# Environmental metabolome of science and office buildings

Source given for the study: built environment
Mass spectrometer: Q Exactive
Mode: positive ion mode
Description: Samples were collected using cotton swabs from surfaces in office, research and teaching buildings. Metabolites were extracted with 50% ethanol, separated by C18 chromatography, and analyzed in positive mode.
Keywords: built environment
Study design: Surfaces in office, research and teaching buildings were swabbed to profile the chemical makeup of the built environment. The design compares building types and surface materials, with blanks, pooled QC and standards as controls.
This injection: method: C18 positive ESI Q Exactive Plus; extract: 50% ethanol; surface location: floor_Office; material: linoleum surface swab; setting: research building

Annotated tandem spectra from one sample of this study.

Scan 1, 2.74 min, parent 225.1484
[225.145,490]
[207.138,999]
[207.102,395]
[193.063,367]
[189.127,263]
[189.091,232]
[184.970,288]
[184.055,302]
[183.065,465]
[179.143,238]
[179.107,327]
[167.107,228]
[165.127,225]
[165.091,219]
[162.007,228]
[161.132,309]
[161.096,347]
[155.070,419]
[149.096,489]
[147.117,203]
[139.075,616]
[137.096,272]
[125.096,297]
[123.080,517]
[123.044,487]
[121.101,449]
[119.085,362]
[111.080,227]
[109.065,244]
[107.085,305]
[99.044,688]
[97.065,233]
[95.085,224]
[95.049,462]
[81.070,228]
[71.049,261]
Ion formula C13H21O3+; adduct and structure open. (p = 1.00).
Assigned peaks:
- 71.049: C4H7O+
- 81.070: C6H9+
- 95.049: C6H7O+
- 95.085: C7H11+
- 97.065: C6H9O+
- 99.044: C5H7O2+
- 107.085: C8H11+
- 109.065: C7H9O+
- 111.080: C7H11O+
- 119.085: C9H11+
- 121.101: C9H13+
- 123.044: C7H7O2+
- 123.080: C8H11O+
- 125.096: C8H13O+
- 137.096: C9H13O+
- 139.075: C8H11O2+
- 147.117: C11H15+
- 149.096: C10H13O+
- 155.070: C8H11O3+
- 161.096: C11H13O+
- 161.132: C12H17+
- 165.091: C10H13O2+
- 165.127: C11H17O+
- 167.107: C10H15O2+
- 179.107: C11H15O2+
- 179.143: C12H19O+
- 189.127: C13H17O+
- 207.138: C13H19O2+

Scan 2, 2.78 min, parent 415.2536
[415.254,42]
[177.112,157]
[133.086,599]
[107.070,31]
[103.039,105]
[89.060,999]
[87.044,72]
Formula C18H38O10, ion [M+H]+. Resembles Nonaethylene glycol (O(CCOCCO)CCOCCOCCOCCOCCOCCOCCO) but not peak for peak; possibly an isomer.
Assigned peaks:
- 87.044: C4H7O2+
- 89.060: C4H9O2+
- 107.070: C4H11O3+
- 133.086: C6H13O3+
- 177.112: C8H17O4+
- 415.254: C18H39O10+ precursor

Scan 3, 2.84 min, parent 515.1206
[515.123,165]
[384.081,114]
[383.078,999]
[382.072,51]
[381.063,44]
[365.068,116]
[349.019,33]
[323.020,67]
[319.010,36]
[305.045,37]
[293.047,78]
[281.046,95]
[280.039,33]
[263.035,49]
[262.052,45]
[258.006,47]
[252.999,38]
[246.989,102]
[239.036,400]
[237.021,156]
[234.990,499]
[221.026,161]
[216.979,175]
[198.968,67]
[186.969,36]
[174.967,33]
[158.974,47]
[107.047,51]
No annotation.

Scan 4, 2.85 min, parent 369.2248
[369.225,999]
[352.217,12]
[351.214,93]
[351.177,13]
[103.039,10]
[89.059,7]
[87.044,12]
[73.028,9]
C18H34NaO6+; most likely C18H34O6 as [M+Na]+. No structure assigned. (p = 0.95).
Assigned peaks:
- 73.028: C3H5O2+
- 87.044: C4H7O2+
- 89.059: C4H9O2+
- 103.039: C4H7O3+
- 351.214: C18H32NaO5+
- 369.225: C18H34NaO6+ precursor

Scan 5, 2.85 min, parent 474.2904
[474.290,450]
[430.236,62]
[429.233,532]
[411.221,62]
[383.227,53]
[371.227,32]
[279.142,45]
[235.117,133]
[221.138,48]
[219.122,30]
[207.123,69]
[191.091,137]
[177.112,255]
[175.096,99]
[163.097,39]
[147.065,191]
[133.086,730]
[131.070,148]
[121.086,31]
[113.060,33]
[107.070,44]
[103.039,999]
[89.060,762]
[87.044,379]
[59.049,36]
C20H44NO11+; most likely C20H40O11 as [M+NH4]+. No structure assigned. (p = 0.97).
Candidates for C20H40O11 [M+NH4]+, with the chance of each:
- CCOC(=O)COCCOCCOCCOCCOCCOCCOCCOCCO (in silico): 0.19
- other: 0.81
Assigned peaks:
- 87.044: C4H7O2+
- 89.060: C4H9O2+
- 103.039: C4H7O3+
- 107.070: C4H11O3+
- 131.070: C6H11O3+
- 133.086: C6H13O3+
- 147.065: C6H11O4+
- 175.096: C8H15O4+
- 177.112: C8H17O4+
- 191.091: C8H15O5+
- 207.123: C9H19O5+
- 221.138: C10H21O5+
- 235.117: C10H19O6+
- 383.227: C17H35O9+
- 411.221: C18H35O10+
- 429.233: C18H37O11+
- 474.290: C20H44NO11+ precursor

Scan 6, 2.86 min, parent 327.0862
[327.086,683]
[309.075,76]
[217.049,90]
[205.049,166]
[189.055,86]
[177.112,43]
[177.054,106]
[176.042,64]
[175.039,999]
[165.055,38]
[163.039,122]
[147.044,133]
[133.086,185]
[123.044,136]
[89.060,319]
Ion formula C18H15O6+; adduct and structure open. (p = 1.00).
Assigned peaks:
- 123.044: C7H7O2+
- 147.044: C9H7O2+
- 163.039: C9H7O3+
- 175.039: C10H7O3+
- 177.054: C10H9O3+
- 189.055: C11H9O3+
- 205.049: C11H9O4+
- 217.049: C12H9O4+
- 309.075: C18H13O5+
- 327.086: C18H15O6+ precursor

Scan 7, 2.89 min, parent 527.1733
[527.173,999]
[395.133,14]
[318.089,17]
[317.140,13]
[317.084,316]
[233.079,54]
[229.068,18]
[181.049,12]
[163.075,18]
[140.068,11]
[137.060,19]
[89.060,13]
C22H32NaO13+; most likely C22H32O13 as [M+Na]+. No structure assigned. (p = 0.99).
Candidates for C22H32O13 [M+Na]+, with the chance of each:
- COc1cc(C=CCO)cc(OC)c1OC1OC(COC2OCC(O)(CO)C2O)C(O)C(O)C1O: 0.18
- other: 0.82
Assigned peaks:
- 89.060: C4H9O2+
- 137.060: C8H9O2+
- 163.075: C10H11O2+
- 229.068: C8H14NaO6+
- 233.079: C11H14NaO4+
- 317.084: C11H18NaO9+
- 395.133: C19H23O9+
- 527.173: C22H32NaO13+ precursor

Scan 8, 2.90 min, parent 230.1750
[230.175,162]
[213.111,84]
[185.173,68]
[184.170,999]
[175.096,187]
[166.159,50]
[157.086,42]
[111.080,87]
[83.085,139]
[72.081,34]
C12H24NO3+; most likely C12H23NO3 as [M+H]+. No structure assigned. (p = 0.97).
Assigned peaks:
- 83.085: C6H11+
- 111.080: C7H11O+
- 157.086: C8H13O3+
- 166.159: C11H20N+
- 184.170: C11H22NO+
- 230.175: C12H24NO3+ precursor

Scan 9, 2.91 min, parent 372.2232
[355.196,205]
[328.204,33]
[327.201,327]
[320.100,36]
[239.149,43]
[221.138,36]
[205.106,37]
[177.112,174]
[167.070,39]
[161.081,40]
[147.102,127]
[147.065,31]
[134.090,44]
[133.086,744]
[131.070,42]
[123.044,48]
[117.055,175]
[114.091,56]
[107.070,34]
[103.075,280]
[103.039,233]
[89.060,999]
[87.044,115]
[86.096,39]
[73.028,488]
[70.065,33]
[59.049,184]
C15H34NO9+; most likely C15H30O9 as [M+NH4]+. No structure assigned. Class: Carboxylic acids and derivatives. (p = 0.94).
Candidates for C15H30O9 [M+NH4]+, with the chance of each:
- O=COCCOCCOCCOCCOCCOCCOCCO (in silico): 0.22
- O=C(O)CCOCCOCCOCCOCCOCCOCCO: 0.05
- other: 0.73
Assigned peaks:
- 59.049: C3H7O+
- 73.028: C3H5O2+
- 87.044: C4H7O2+
- 89.060: C4H9O2+
- 103.039: C4H7O3+
- 103.075: C5H11O2+
- 117.055: C5H9O3+
- 123.044: C7H7O2+
- 131.070: C6H11O3+
- 133.086: C6H13O3+
- 147.102: C7H15O3+
- 177.112: C8H17O4+
- 239.149: C10H23O6+
- 327.201: C14H31O8+
- 355.196: C15H31O9+

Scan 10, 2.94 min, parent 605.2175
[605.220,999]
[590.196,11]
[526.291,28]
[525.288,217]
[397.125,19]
No confident match or formula.

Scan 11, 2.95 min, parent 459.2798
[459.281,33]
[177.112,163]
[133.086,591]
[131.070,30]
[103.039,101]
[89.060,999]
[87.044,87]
[M+H]+ of C20H42O11: decaethylene glycol, OCCOCCOCCOCCOCCOCCOCCOCCOCCOCCO. (p = 0.91).
Candidates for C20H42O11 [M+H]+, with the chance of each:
- decaethylene glycol, OCCOCCOCCOCCOCCOCCOCCOCCOCCOCCO: 0.91
- other: 0.09
Assigned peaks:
- 87.044: C4H7O2+
- 89.060: C4H9O2+ (piece *CCOCCO)
- 103.039: C4H7O3+
- 133.086: C6H13O3+ (piece *CCOCCOCCO)
- 177.112: C8H17O4+ (piece *CCOCCOCCOCCO)
- 459.281: C20H43O11+ precursor

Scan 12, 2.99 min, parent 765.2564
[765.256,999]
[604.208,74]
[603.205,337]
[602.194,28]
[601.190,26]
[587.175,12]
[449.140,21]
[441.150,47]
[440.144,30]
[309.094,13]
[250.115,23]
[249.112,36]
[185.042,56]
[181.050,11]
C34H46O18, seen as [M+Na]+. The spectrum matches Eleutheroside E, COc1cc(C2OCC3C(c4cc(OC)c(OC5OC(CO)C(O)C(O)C5O)c(OC)c4)OCC23)cc(OC)c1OC1OC(CO)C(O)C(O)C1O (MSI level 2). No standard was run, so an isomer is possible.
Assigned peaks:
- 185.042: C6H10NaO5+
- 441.150: C22H26NaO8+
- 449.140: C20H26NaO10+
- 601.190: C28H34NaO13+
- 603.205: C28H36NaO13+
- 765.256: C34H46NaO18+ precursor

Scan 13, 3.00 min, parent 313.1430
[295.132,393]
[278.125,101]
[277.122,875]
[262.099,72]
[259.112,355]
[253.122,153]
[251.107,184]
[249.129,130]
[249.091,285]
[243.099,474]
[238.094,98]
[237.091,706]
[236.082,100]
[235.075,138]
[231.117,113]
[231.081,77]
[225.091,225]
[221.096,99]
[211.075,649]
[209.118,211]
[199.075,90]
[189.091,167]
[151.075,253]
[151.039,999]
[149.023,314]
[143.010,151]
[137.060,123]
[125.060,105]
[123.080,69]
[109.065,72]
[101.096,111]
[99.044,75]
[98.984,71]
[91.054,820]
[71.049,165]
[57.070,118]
Ion formula C19H21O4+; adduct and structure open. (p = 1.00).
Assigned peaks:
- 57.070: C4H9+
- 71.049: C4H7O+
- 91.054: C7H7+
- 99.044: C5H7O2+
- 101.096: C6H13O+
- 109.065: C7H9O+
- 123.080: C8H11O+
- 125.060: C7H9O2+
- 137.060: C8H9O2+
- 149.023: C8H5O3+
- 151.039: C8H7O3+
- 151.075: C9H11O2+
- 189.091: C12H13O2+
- 199.075: C13H11O2+
- 209.118: C12H17O3+
- 211.075: C14H11O2+
- 221.096: C16H13O+
- 225.091: C15H13O2+
- 231.117: C18H15+
- 235.075: C16H11O2+
- 236.082: C16H12O2+•
- 237.091: C16H13O2+
- 249.091: C17H13O2+
- 251.107: C17H15O2+
- 253.122: C17H17O2+
- 259.112: C19H15O+
- 277.122: C19H17O2+
- 295.132: C19H19O3+

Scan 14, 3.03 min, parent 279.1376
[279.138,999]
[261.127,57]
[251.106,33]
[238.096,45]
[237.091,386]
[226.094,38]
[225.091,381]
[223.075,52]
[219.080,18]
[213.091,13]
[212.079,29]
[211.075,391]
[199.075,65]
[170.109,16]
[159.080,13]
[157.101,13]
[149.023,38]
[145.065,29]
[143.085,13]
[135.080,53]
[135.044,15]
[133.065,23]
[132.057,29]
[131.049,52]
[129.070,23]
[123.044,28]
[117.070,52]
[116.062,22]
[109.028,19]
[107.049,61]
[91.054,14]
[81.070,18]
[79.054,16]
Ion formula C19H19O2+; adduct and structure open. (p = 0.99).
Assigned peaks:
- 79.054: C6H7+
- 81.070: C6H9+
- 107.049: C7H7O+
- 109.028: C6H5O2+
- 117.070: C9H9+
- 123.044: C7H7O2+
- 129.070: C10H9+
- 131.049: C9H7O+
- 133.065: C9H9O+
- 135.080: C9H11O+
- 145.065: C10H9O+
- 199.075: C13H11O2+
- 211.075: C14H11O2+
- 219.080: C16H11O+
- 223.075: C15H11O2+
- 225.091: C15H13O2+
- 237.091: C16H13O2+
- 251.106: C17H15O2+
- 261.127: C19H17O+
- 279.138: C19H19O2+ precursor

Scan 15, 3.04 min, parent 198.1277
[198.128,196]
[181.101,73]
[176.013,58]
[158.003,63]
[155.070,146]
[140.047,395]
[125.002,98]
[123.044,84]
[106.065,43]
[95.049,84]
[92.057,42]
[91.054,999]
Ion formula C14H16N+; adduct and structure open. Class: Benzene and substituted derivatives. (p = 1.00).
Assigned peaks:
- 91.054: C7H7+
- 106.065: C7H8N+
- 181.101: C14H13+
- 198.128: C14H16N+ precursor

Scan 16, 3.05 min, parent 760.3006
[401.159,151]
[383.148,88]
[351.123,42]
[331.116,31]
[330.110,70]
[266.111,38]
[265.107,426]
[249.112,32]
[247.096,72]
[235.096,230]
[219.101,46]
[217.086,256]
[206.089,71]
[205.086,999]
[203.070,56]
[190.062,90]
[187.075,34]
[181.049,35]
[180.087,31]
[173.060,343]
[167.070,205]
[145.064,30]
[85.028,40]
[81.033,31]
[M+NH4]+ of Eleutheroside E (C34H46O18); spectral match. COc1cc(C2OCC3C(c4cc(OC)c(OC5OC(CO)C(O)C(O)C5O)c(OC)c4)OCC23)cc(OC)c1OC1OC(CO)C(O)C(O)C1O No standard was run, so an isomer is possible.
Assigned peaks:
- 81.033: C5H5O+
- 85.028: C4H5O2+
- 145.064: C10H9O+
- 167.070: C9H11O3+
- 173.060: C11H9O2+
- 180.087: C6H14NO5+
- 187.075: C12H11O2+
- 203.070: C12H11O3+
- 205.086: C12H13O3+
- 217.086: C13H13O3+
- 219.101: C13H15O3+
- 235.096: C13H15O4+
- 247.096: C14H15O4+
- 265.107: C14H17O5+
- 383.148: C22H23O6+
- 401.159: C22H25O7+

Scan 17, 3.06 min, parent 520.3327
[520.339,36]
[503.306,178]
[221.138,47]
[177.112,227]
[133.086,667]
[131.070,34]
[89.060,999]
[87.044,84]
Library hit: undecaethylene glycol; C22H46O12; [M+NH4]+; OCCOCCOCCOCCOCCOCCOCCOCCOCCOCCOCCO.
Assigned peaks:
- 87.044: C4H7O2+
- 89.060: C4H9O2+ (piece *CCOCCO)
- 131.070: C6H11O3+
- 133.086: C6H13O3+ (piece *CCOCCOCCO)
- 177.112: C8H17O4+ (piece *CCOCCOCCOCCO)
- 221.138: C10H21O5+ (piece *CCOCCOCCOCCOCCO)
- 503.306: C22H47O12+
- 520.339: C22H50NO12+ precursor

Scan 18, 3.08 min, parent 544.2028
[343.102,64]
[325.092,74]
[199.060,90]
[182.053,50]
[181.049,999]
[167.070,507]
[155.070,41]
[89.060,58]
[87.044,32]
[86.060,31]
C24H34NO13+; most likely C24H30O13 as [M+NH4]+. No structure assigned. (p = 1.00).
Candidates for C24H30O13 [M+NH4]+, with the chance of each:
- COc1cc(C(=O)OCC2OC(Oc3c(OC)cc(CO)cc3OC)C(O)C(O)C2O)cc(OC)c1O (in silico): 0.18
- COc1cc(COC2OC(COC(=O)c3cc(OC)c(O)c(OC)c3)C(O)C(O)C2O)cc(OC)c1O (in silico): 0.03
- other: 0.79
Assigned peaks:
- 89.060: C4H9O2+
- 155.070: C8H11O3+
- 167.070: C9H11O3+
- 181.049: C9H9O4+
- 199.060: C9H11O5+
- 325.092: C15H17O8+
- 343.102: C15H19O9+
